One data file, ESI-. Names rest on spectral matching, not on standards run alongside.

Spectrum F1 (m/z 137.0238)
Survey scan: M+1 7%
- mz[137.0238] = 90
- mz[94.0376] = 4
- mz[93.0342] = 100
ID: Likely formula C7H6O3 ([M-H]-, ion C7H5O3-). Confidence 0.99. It comes off at 291 s. CE 30.
Annotated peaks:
- m/z 137.0238 precursor
- m/z 93.0342 C6H5O- (loss of CO2)
Ranked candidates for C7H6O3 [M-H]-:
- 4-Hydroxybenzoic acid, O=C(O)c1ccc(O)cc1 (0.12)
- Salicylic acid, O=C(O)c1ccccc1O (0.12)
- 3-oxocyclohexa-1,4-diene-1-carboxylic acid, O=C1C=CCC(C(=O)O)=C1 (0.03)
- none of these (0.73)

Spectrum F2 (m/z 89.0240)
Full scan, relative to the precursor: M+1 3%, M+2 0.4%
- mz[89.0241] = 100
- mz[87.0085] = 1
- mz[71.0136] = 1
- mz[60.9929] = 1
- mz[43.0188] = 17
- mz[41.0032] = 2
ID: Ion formula C3H5O3-; adduct and structure open. Confidence 1.00. It comes off at 290 s. CE 30.
Annotated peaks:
- m/z 89.0241 precursor
- m/z 71.0136 C3H3O2- (loss of H2O)
- m/z 60.9929 CHO3- (loss of C2H4)
- m/z 43.0188 C2H3O- (loss of CH2O2)
- m/z 41.0032 C2HO- (loss of CH4O2)

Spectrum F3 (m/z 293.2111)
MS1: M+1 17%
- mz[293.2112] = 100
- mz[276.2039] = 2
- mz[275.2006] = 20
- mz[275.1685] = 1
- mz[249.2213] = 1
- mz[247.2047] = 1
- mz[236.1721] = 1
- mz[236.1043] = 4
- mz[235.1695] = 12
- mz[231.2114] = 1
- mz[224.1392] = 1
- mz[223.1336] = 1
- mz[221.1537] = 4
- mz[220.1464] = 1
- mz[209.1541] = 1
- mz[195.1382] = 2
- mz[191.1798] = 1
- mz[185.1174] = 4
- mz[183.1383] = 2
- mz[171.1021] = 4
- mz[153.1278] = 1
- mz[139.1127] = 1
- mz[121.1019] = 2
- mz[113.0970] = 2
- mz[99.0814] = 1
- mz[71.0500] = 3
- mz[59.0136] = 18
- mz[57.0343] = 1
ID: Ion formula C18H29O3-; adduct and structure open. Confidence 1.00. It comes off at 288 s. CE 30.
Annotated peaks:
- m/z 293.2112 precursor
- m/z 275.2006 C18H27O2- (loss of H2O)
- m/z 249.2213 C17H29O- (loss of CO2)
- m/z 235.1695 C15H23O2- (loss of C3H6O)
- m/z 231.2114 C17H27- (loss of CH2O3)
- m/z 223.1336 C13H19O3- (loss of C5H10)
- m/z 221.1537 C14H21O2- (loss of C4H8O)
- m/z 195.1382 C12H19O2- (loss of C6H10O)
- m/z 191.1798 C14H23- (loss of C4H6O3)
- m/z 185.1174 C10H17O3- (loss of C8H12)
- m/z 183.1383 C11H19O2- (loss of C7H10O)
- m/z 171.1021 C9H15O3- (loss of C9H14)
- m/z 139.1127 C9H15O- (loss of C9H14O2)
- m/z 121.1019 C9H13- (loss of C9H16O3)
- m/z 113.0970 C7H13O- (loss of C11H16O2)
- m/z 71.0500 C4H7O-
- m/z 59.0136 C2H3O2-
- m/z 57.0343 C3H5O-

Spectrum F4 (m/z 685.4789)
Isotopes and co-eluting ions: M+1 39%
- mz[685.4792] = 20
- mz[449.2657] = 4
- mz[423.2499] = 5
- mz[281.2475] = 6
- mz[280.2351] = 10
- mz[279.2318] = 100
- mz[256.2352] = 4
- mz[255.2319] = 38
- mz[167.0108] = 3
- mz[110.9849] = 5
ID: Likely formula C38H71O8P ([M-H]-, ion C38H70O8P-). Likely class: Glycerophospholipids. Confidence 1.00. It comes off at 290 s. CE 30.
Annotated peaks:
- m/z 685.4792 precursor
- m/z 423.2499 C20H40O7P-
- m/z 281.2475 C18H33O2-
- m/z 279.2318 C18H31O2-
- m/z 255.2319 C16H31O2-
- m/z 110.9849 CH4O4P-
Ranked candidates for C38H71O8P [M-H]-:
- CCCCCC=CCC=CCCCCCCCC(=O)OCC(COP(=O)(O)OC)OC(=O)CCCCCCCCCCCCCCC (in silico) (0.13)
- CCCCCCC=CCCCCCCCC(=O)OCC(COP(=O)(O)OC)OC(=O)CCCCCCCC=CCCCCCCCC (0.11)
- CCCCCCCC=CCCCCCCCC(=O)OCC(COP(=O)(O)OC)OC(=O)CCCCCCCC=CCCCCCCC (0.04)
- none of these (0.72)

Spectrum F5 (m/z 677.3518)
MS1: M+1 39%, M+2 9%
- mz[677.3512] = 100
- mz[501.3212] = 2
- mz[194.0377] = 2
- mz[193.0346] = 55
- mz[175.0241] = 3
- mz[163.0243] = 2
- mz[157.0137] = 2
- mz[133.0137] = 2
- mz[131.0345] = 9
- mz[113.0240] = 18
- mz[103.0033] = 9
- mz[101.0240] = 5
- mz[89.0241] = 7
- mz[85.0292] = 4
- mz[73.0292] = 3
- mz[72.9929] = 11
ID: C36H54O12, [M-H]-: Medicagenic acid 3-O-b-D-glucuronide or an isomer (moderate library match). CC1(C)CCC2(C(=O)O)CCC3(C)C(=CCC4C5(C)CC(O)C(OC6OC(C(=O)O)C(O)C(O)C6O)C(C)(C(=O)O)C5CCC43C)C2C1. Class: Steroids and steroid derivatives. It comes off at 290 s. CE 30.
Annotated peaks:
- m/z 677.3512 precursor
- m/z 193.0346 C6H9O7-
- m/z 175.0241 C6H7O6-
- m/z 157.0137 C6H5O5-
- m/z 133.0137 C4H5O5-
- m/z 131.0345 C5H7O4-
- m/z 113.0240 C5H5O3-
- m/z 101.0240 C4H5O3-
- m/z 89.0241 C3H5O3-
- m/z 72.9929 C2HO3-

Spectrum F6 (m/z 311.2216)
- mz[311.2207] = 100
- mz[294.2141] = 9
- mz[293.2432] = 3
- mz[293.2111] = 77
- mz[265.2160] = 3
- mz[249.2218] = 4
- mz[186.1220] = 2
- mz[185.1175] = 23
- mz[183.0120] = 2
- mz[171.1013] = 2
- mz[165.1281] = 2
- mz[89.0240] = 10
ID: Ion formula C18H31O4-; adduct and structure open. Likely class: Fatty Acyls. Confidence 1.00. It comes off at 291 s. CE 30.
Annotated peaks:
- m/z 311.2207 precursor
- m/z 293.2111 C18H29O3- (loss of H2O)
- m/z 249.2218 C17H29O- (loss of CH2O3)
- m/z 185.1175 C10H17O3- (loss of C8H14O)
- m/z 89.0240 C3H5O3-

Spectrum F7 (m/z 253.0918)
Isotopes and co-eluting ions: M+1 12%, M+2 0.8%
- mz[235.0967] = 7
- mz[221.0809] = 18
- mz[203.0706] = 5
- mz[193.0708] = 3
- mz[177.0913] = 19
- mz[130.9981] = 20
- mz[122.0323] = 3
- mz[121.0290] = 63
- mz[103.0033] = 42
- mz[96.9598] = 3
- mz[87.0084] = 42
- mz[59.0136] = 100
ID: Ion formula C9H17O8-; adduct and structure open. Confidence 0.99. It comes off at 286 s. CE 30.
Annotated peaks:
- m/z 130.9981 C4H3O5- (loss of C5H14O3)
- m/z 121.0290 C7H5O2- (loss of C2H12O6)
- m/z 103.0033 C3H3O4- (loss of C6H14O4)
- m/z 87.0084 C3H3O3- (loss of C6H14O5)
- m/z 59.0136 C2H3O2- (loss of C7H14O6)
Ranked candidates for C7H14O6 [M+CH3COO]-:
- Quebrachitol, COC1C(O)C(O)C(O)C(O)C1O (0.10)
- Methyl beta-galactoside, COC1OC(CO)C(O)C(O)C1O (0.04)
- none of these (0.86)

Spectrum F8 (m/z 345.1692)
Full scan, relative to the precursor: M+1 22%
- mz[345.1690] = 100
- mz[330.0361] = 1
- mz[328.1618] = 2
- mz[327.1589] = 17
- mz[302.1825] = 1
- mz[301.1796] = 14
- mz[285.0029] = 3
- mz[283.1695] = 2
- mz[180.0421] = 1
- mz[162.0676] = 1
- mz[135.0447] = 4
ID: Likely formula C20H26O5 ([M-H]-, ion C20H25O5-). Confidence 0.98. It comes off at 287 s. CE 30.
Annotated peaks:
- m/z 345.1690 precursor
- m/z 327.1589 C20H23O4- (loss of H2O)
- m/z 301.1796 C19H25O3- (loss of CO2)
- m/z 283.1695 C19H23O2- (loss of CH2O3)
- m/z 135.0447 C8H7O2-

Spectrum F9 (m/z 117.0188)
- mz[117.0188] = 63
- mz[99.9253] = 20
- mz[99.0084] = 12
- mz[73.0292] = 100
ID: Likely formula C4H6O4 ([M-H]-, ion C4H5O4-). Confidence 0.99. It comes off at 289 s. CE 30.
Annotated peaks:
- m/z 117.0188 precursor
- m/z 99.0084 C4H3O3- (loss of H2O)
- m/z 73.0292 C3H5O2- (loss of CO2)
Ranked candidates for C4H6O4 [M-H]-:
- Succinic acid, O=C(O)CCC(=O)O (0.38)
- none of these (0.62)

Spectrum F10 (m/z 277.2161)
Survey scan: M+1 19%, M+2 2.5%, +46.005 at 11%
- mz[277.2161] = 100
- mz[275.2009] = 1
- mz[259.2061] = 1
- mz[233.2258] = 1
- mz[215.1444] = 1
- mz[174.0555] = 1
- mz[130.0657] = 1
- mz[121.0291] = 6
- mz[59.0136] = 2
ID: Ion formula C18H29O2-; adduct and structure open. Likely class: Fatty Acyls. Confidence 1.00. It comes off at 289 s. CE 30.
Annotated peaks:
- m/z 277.2161 precursor
- m/z 259.2061 C18H27O- (loss of H2O)
- m/z 233.2258 C17H29- (loss of CO2)
- m/z 121.0291 C7H5O2- (loss of C11H24)
- m/z 59.0136 C2H3O2-

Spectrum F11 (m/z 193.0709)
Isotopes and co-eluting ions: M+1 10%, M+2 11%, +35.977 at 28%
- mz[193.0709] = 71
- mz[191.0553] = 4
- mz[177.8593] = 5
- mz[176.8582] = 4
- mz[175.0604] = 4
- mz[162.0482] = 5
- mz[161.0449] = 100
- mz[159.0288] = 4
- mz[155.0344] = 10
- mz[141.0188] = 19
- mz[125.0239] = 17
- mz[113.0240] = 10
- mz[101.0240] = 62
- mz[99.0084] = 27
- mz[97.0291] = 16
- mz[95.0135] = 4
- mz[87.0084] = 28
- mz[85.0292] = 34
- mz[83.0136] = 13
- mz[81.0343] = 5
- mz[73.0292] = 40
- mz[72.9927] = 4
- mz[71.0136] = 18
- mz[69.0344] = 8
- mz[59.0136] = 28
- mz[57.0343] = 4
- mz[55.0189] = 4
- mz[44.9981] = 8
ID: Tentative: Quebrachitol (C7H14O6, [M-H]-), O(C)C1C(O)C(O)C(O)C(O)C1O, or a close isomer. Regioisomers cannot be ruled out by MS2. Compound class: Organooxygen compounds. It comes off at 290 s. CE 30.
Annotated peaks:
- m/z 193.0709 precursor
- m/z 175.0604 C7H11O5- (loss of H2O)
- m/z 161.0449 C6H9O5- (loss of CH4O)
- m/z 159.0288 C6H7O5- (loss of CH6O)
- m/z 141.0188 C6H5O4- (loss of CH8O2)
- m/z 125.0239 C6H5O3- (loss of CH8O3)
- m/z 113.0240 C5H5O3- (loss of C2H8O3)
- m/z 101.0240 C4H5O3- (loss of C3H8O3)
- m/z 99.0084 C4H3O3- (loss of C3H10O3)
- m/z 97.0291 C5H5O2- (loss of C2H8O4)
- m/z 95.0135 C5H3O2- (loss of C2H10O4)
- m/z 87.0084 C3H3O3- (loss of C4H10O3)
- m/z 85.0292 C4H5O2- (loss of C3H8O4)
- m/z 83.0136 C4H3O2- (loss of C3H10O4)
- m/z 81.0343 C5H5O- (loss of C2H8O5)
- m/z 73.0292 C3H5O2- (loss of C4H8O4)
- m/z 72.9927 C2HO3- (loss of C5H12O3)
- m/z 71.0136 C3H3O2- (loss of C4H10O4)
- m/z 69.0344 C4H5O- (loss of C3H8O5)
- m/z 59.0136 C2H3O2- (loss of C5H10O4)
- m/z 57.0343 C3H5O- (loss of C4H8O5)
- m/z 55.0189 C3H3O- (loss of C4H10O5)

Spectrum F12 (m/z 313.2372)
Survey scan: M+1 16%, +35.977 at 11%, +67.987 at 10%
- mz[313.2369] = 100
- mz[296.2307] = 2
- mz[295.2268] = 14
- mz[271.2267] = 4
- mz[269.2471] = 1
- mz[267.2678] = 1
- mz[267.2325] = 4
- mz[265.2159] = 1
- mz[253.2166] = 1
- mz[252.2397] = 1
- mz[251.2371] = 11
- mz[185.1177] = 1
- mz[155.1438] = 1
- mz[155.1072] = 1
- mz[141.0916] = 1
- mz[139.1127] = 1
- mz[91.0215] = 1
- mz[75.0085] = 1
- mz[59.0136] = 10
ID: Ion formula C18H33O4-; adduct and structure open. Confidence 1.00. It comes off at 288 s. CE 30.
Annotated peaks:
- m/z 313.2369 precursor
- m/z 295.2268 C18H31O3- (loss of H2O)
- m/z 271.2267 C16H31O3- (loss of C2H2O)
- m/z 269.2471 C17H33O2- (loss of CO2)
- m/z 267.2325 C17H31O2- (loss of CH2O2)
- m/z 265.2159 C17H29O2- (loss of CH4O2)
- m/z 253.2166 C16H29O2- (loss of C2H4O2)
- m/z 251.2371 C17H31O- (loss of CH2O3)
- m/z 185.1177 C10H17O3- (loss of C8H16O)
- m/z 155.1438 C10H19O- (loss of C8H14O3)
- m/z 155.1072 C9H15O2- (loss of C9H18O2)
- m/z 141.0916 C8H13O2- (loss of C10H20O2)
- m/z 75.0085 C2H3O3-
- m/z 59.0136 C2H3O2-

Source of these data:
Source: Medicago sativa (alfalfa silage)
Mass spectrometer: Thermo Orbitrap Exploris 120
Treatment: Lactiplantibacillus plantarum BX62 inoculation
Material: alfalfa silage
Method: negative mode
This injection: factor: BX62 inoculation; chromatography: Reversed phase; Phenomenex Kinetex HILIC (50 x 2.1 mm, 2.6 μm)
Study: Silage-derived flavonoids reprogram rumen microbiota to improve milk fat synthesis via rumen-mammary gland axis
